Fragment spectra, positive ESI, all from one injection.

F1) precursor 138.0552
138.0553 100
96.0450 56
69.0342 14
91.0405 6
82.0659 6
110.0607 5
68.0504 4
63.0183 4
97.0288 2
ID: The ion is C7H8NO2+. Confidence 1.00. RT = 508 s

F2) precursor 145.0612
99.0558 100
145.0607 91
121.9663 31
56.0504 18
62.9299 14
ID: The ion is C5H9N2O3+. Class: Carboxylic acids and derivatives. Confidence 0.99. RT = 512 s.
Structure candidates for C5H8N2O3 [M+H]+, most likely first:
  2-oxo-1,3-diazinane-4-carboxylic acid, O=C1NCCC(C(=O)O)N1: 0.15
  5-methyl-2-oxoimidazolidine-4-carboxylic acid, CC1NC(=O)NC1C(=O)O: 0.07
  NC1=NC(C(=O)O)CCO1 (in silico): 0.04
  CC1OC(N)=NC1C(=O)O (in silico): 0.03
  none of these: 0.71

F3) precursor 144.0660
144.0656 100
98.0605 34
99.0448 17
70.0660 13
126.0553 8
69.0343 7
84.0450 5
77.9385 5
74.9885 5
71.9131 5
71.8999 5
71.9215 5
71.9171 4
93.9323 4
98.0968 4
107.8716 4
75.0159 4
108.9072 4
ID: The ion is C6H10NO3+. Confidence 0.98. RT = 516 s

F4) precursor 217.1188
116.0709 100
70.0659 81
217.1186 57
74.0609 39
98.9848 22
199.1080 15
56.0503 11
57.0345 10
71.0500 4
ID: [M+H]+ of C9H16N2O4. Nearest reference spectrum H-thr-pro-oh, CC(O)C(N)C(=O)N1CCCC1C(=O)O; the fit is partial, so an isomer is as likely. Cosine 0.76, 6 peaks. RT = 517 s

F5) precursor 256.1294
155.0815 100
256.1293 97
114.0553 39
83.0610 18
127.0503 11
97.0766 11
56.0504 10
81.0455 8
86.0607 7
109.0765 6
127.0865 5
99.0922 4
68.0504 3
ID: C11H18N3O4+; most likely C11H17N3O4 as [M+H]+. No structure assigned. Class: Carboxylic acids and derivatives. Confidence 0.82. RT = 521 s

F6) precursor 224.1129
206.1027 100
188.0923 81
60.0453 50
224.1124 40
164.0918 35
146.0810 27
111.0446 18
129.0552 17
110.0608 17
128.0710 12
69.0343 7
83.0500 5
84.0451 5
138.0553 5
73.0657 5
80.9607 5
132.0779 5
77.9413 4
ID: C8H18NO6+; most likely C8H17NO6 as [M+H]+. No structure assigned. Class: Organooxygen compounds. Confidence 0.96. RT = 524 s.
Structure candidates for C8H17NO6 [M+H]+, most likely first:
  N-(1,3,4,5,6-pentahydroxyhexan-2-yl)acetamide, CC(=O)NC(CO)C(O)C(O)C(O)CO: 0.45
  N-[(2S,3R,4R,5R)-2,3,4,5,6-pentahydroxyhexyl]acetamide, CC(=O)NCC(O)C(O)C(O)C(O)CO: 0.10
  CC(=O)NC(CO)C(O)C(CO)OCO: 0.04
  none of these: 0.41

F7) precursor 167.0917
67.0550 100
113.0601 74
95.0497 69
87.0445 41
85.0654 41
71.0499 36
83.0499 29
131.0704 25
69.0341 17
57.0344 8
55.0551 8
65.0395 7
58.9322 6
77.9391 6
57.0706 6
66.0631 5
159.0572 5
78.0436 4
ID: Level 3: related to the [M+H]+ ion of myo-Inositol, OC1C(O)C(O)C(O)C(O)C1O, with +H2 -O (-13.9793 Da). So [M+H]+ of C6H14O5. Treat the relationship as a lead only. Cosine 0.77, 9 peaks. RT = 531 s

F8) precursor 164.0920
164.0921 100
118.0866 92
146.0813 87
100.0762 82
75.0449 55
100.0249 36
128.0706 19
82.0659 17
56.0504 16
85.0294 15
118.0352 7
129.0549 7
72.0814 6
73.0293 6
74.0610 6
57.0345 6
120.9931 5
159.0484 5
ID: C6H14NO4+; most likely C6H13NO4 as [M+H]+. No structure assigned. Class: Carboxylic acids and derivatives. Confidence 0.96. RT = 534 s.
Structure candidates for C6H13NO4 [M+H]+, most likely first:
  4-hydroxy-2-(2-hydroxyethylamino)butanoic acid, O=C(O)C(CCO)NCCO: 0.29
  3-hydroxy-2-[[(2R)-2-hydroxypropyl]amino]propanoic acid, CC(O)CNC(CO)C(=O)O: 0.22
  3-hydroxy-2-(2-hydroxyethylamino)butanoic acid, CC(O)C(NCCO)C(=O)O: 0.16
  2-[[(2S)-1,1-dihydroxypropan-2-yl]amino]propanoic acid, CC(NC(C)C(O)O)C(=O)O: 0.11
  none of these: 0.22

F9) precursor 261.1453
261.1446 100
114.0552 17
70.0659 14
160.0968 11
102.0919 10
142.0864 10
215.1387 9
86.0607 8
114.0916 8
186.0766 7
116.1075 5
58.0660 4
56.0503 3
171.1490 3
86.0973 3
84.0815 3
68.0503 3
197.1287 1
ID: C11H21N2O5+; most likely C11H20N2O5 as [M+H]+. No structure assigned. Class: Carboxylic acids and derivatives. Confidence 0.95. RT = 534 s.
Structure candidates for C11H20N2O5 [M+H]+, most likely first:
  O=C(O)C(CCN1CCC1C(=O)O)NCCCO (in silico): 0.16
  none of these: 0.84

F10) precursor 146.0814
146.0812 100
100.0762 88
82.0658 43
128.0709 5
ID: C6H12NO3+; most likely C6H11NO3 as [M+H]+. No structure assigned. Class: Carboxylic acids and derivatives. Confidence 0.99. RT = 540 s.
Structure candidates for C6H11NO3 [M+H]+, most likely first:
  CN1CC(O)CC1C(=O)O: 0.22
  O=C(O)C1CCC(O)CN1: 0.09
  none of these: 0.69

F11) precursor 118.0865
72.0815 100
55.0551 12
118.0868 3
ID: The ion is C5H12NO2+. Class: Carboxylic acids and derivatives. Confidence 1.00. RT = 550 s

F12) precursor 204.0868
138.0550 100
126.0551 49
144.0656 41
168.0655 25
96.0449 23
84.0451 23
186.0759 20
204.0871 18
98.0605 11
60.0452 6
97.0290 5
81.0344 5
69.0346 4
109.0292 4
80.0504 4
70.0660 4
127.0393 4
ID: Neutral formula C8H15NO6 ([M+H-H2O]+); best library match N-acetylglucosamine, SMILES CC(O)=NC1C(O)OC(CO)C(O)C1O. Could also be N-Acetyl-D-Mannosamine (CC(O)=NC(C=O)C(O)C(O)C(O)CO). RT = 551 s

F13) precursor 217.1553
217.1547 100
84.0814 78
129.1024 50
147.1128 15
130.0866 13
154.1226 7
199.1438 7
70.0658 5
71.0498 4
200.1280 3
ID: Putatively Lys-C4:0 (C10H20N2O3, [M+H]+): CCCC(=O)NC(CCCCN)C(=O)O Ambiguous: C4:0 N-Acyl Lysine (CCCC(=O)NCCCCC(N)C(=O)O) fits too. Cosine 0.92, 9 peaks. RT = 553 s

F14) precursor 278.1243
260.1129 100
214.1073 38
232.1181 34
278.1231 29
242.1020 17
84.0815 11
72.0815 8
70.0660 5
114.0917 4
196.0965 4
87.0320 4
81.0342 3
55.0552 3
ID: C11H20NO7+; most likely C11H19NO7 as [M+H]+. No structure assigned. Class: Carboxylic acids and derivatives. Confidence 0.95. RT = 556 s.
Structure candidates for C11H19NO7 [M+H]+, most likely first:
  N-(1-Deoxy-1-fructosyl)proline, O=C(O)C1CCCN1CC1(O)OC(CO)C(O)C1O: 0.26
  O=C(O)C1CCCN1CC1(O)OCC(O)C(O)C1O: 0.16
  O=C(OCC1OC(O)C(O)C(O)C1O)C1CCCN1: 0.04
  O=CC(O)C(O)C(O)C(O)CN1CCCC1C(=O)O (in silico): 0.04
  none of these: 0.50

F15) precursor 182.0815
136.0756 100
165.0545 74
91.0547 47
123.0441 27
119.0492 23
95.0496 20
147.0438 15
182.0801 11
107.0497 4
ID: C9H11NO3, seen as [M+H]+. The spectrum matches Tyrosine, NC(Cc1ccc(O)cc1)C(=O)O (MSI level 2). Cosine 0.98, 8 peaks. RT = 563 s

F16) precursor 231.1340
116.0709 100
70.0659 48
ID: The ion is C10H19N2O4+. Class: Carboxylic acids and derivatives. Confidence 1.00. RT = 566 s

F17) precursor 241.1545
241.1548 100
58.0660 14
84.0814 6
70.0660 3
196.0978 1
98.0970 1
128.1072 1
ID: The ion is C12H21N2O3+. Class: Carboxylic acids and derivatives. Confidence 1.00. RT = 571 s.
Structure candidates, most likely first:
  N,N-dimethyl-prolyl-proline, C[N+]1(C)CCCC1C(=O)N1CCCC1C(=O)O as [M]+: 0.30
  CN(C)CCC=CC(=O)N1CCCC1C(=O)O as [M+H]+ (in silico): 0.03
  none of these: 0.67

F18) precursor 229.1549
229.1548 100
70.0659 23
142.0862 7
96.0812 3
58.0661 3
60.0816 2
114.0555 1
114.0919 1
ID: The ion is C11H21N2O3+. Class: Carboxylic acids and derivatives. Confidence 0.99. RT = 574 s.
Structure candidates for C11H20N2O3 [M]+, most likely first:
  Tmap, CC(C(=O)N1CCCC1C(=O)[O-])[N+](C)(C)C: 0.30
  none of these: 0.70

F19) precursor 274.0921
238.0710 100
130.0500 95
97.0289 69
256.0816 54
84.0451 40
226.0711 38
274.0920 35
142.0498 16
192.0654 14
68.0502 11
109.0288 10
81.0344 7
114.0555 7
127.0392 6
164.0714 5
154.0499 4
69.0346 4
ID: The ion is C11H16NO7+. Confidence 0.99. RT = 579 s.
Structure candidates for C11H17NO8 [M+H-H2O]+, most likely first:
  N-Fructosyl pyroglutamate, O=C(O)C1CCC(=O)N1CC1(O)OC(CO)C(O)C1O: 0.12
  O=C(O)C1CCC(=O)N1CC1(O)OCC(O)C(O)C1O: 0.07
  O=C(CN1C(=O)CCC1C(=O)O)C(O)C(O)C(O)CO: 0.04
  none of these: 0.77

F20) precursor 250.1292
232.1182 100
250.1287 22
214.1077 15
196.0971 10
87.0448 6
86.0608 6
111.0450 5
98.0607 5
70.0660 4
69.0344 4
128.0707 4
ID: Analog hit: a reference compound | O=CC(NCC(O)C(O)CO)C(O)C(O)C(O)CO | [M+H]+ | delta -34.0055 | -H2O2. Likely C10H19NO6, observed as [M+H]+. The scaffold is a hypothesis. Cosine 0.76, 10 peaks. RT = 580 s

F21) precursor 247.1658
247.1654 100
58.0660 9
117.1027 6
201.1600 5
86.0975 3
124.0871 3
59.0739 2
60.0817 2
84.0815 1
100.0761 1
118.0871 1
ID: The ion is C11H23N2O4+. Another ion of the same compound would help confirm this. Confidence 0.97. RT = 580 s

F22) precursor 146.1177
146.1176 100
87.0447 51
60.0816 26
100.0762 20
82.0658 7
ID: The ion is C7H16NO2+. Confidence 1.00. RT = 581 s

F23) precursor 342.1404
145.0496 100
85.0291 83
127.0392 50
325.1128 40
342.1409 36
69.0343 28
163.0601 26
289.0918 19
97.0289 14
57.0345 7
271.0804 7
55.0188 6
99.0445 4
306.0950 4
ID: C12H24NO10+; most likely C12H20O10 as [M+NH4]+. No structure assigned. Confidence 0.97. RT = 586 s.
Structure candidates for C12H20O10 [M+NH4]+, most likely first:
  bis-fructose 2',1:2,1'-dianhydride, OCC1OC2(COC3(CO2)OC(CO)C(O)C3O)C(O)C1O: 0.11
  OCC1OC(O)C(O)C(O)C1OC1OC2COC(C2O)C1O: 0.10
  OCC1OC2OCC3(OCC(O)C(O)C3O)OC2C(O)C1O: 0.10
  OCC1OC2OC3C(OC(CO)C(O)C3O)OC2C(O)C1O: 0.10
  OCC1OC2OCC3(OC(CO)C(O)C3O)OC2C(O)C1O: 0.09
  none of these: 0.50

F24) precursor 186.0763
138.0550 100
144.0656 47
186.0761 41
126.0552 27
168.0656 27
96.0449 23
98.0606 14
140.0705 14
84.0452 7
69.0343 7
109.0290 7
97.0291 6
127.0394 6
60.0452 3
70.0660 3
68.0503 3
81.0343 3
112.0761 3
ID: The ion is C8H12NO4+. Class: Organooxygen compounds. Confidence 1.00. RT = 587 s.
Structure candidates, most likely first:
  N-acetylglucosamine, CC(=O)NC1C(O)OC(CO)C(O)C1O as [M+H-2H2O]+: 0.30
  N-Acetyl-D-Mannosamine, CC(=O)NC(C=O)C(O)C(O)C(O)CO as [M+H-2H2O]+: 0.13
  CC(=O)NC1C2OCC(O2)C(O)C1O as [M+H-H2O]+: 0.09
  2-Acetamidoglucal, CC(=O)NC1=COC(CO)C(O)C1O as [M+H-H2O]+: 0.08
  CC(=O)NC1=CC(O)C(CO)OC1O as [M+H-H2O]+: 0.06
  none of these: 0.34

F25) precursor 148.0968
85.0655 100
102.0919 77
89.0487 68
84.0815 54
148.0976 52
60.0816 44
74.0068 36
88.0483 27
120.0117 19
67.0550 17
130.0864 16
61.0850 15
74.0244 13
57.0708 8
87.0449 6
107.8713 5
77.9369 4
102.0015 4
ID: The ion is C6H14NO3+. Class: Carboxylic acids and derivatives. Confidence 1.00. RT = 590 s

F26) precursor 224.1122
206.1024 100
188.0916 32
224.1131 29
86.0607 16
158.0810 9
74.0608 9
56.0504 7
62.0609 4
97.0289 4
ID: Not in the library, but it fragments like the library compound (CC(NC(C=O)C(O)C(O)C(O)CO)C(O)O) offset by -30.0106 = -CH2O. Formula C8H17NO6, [M+H]+. The scaffold is a hypothesis. RT = 598 s

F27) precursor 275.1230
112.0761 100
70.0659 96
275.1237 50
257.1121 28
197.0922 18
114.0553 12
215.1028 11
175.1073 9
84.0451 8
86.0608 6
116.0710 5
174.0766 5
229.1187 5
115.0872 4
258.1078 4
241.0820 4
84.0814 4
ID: C11H19N2O6+; most likely C11H18N2O6 as [M+H]+. No structure assigned. Class: Carboxylic acids and derivatives. Confidence 0.98. RT = 604 s.
Structure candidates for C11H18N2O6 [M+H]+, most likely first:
  CC(=O)NCCCC(NC(=O)CCC(=O)O)C(=O)O (in silico): 0.19
  CC(=O)NC(CCCNC(=O)CCC(=O)O)C(=O)O (in silico): 0.05
  none of these: 0.76

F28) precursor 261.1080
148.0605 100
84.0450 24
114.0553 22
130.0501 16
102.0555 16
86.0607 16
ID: C10H17N2O6+; most likely C10H16N2O6 as [M+H]+. No structure assigned. Confidence 1.00. RT = 612 s.
Structure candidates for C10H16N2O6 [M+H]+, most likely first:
  2-[[(2S)-2-acetamidopropanoyl]amino]pentanedioic acid, CC(=O)NC(C)C(=O)NC(CCC(=O)O)C(=O)O (in silico): 0.20
  none of these: 0.80

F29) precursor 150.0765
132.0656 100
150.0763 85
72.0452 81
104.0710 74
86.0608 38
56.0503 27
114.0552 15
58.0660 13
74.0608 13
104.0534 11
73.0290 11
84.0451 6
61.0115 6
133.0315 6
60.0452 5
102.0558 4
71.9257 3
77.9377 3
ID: C5H12NO4+; most likely C5H11NO4 as [M+H]+. No structure assigned. Confidence 0.89. RT = 617 s.
Structure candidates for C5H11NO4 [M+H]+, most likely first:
  3-amino-5-(hydroxymethyl)oxolane-2,4-diol, NC1C(O)OC(CO)C1O: 0.15
  4-amino-4-deoxy-arabinopyranose, NC1COC(O)C(O)C1O: 0.10
  3-amino-2,4,5-trihydroxypentanal, NC(C(O)C=O)C(O)CO: 0.10
  2-amino-3,4,5-trihydroxypentanal, NC(C=O)C(O)C(O)CO: 0.06
  5-iminopentane-1,2,3,4-tetrol, N=CC(O)C(O)C(O)CO: 0.04
  none of these: 0.55

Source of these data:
Source: Homo sapiens
MS platform: Thermo Q Exactive HF hybrid Orbitrap
Study design: Global polar stool metabolomics in children at high risk of peanut allergy, comparing those who developed peanut allergy with those who stayed tolerant. Stool was sampled in infancy and again in mid-childhood from the same children.
Run details: clinical group: peanut allergic; time: infancy; material: feces; allergic infant: Allergic infant; chromatography: HILIC; SeQuant ZIC-pHILIC (150 x 2.1 mm,5um)
Title: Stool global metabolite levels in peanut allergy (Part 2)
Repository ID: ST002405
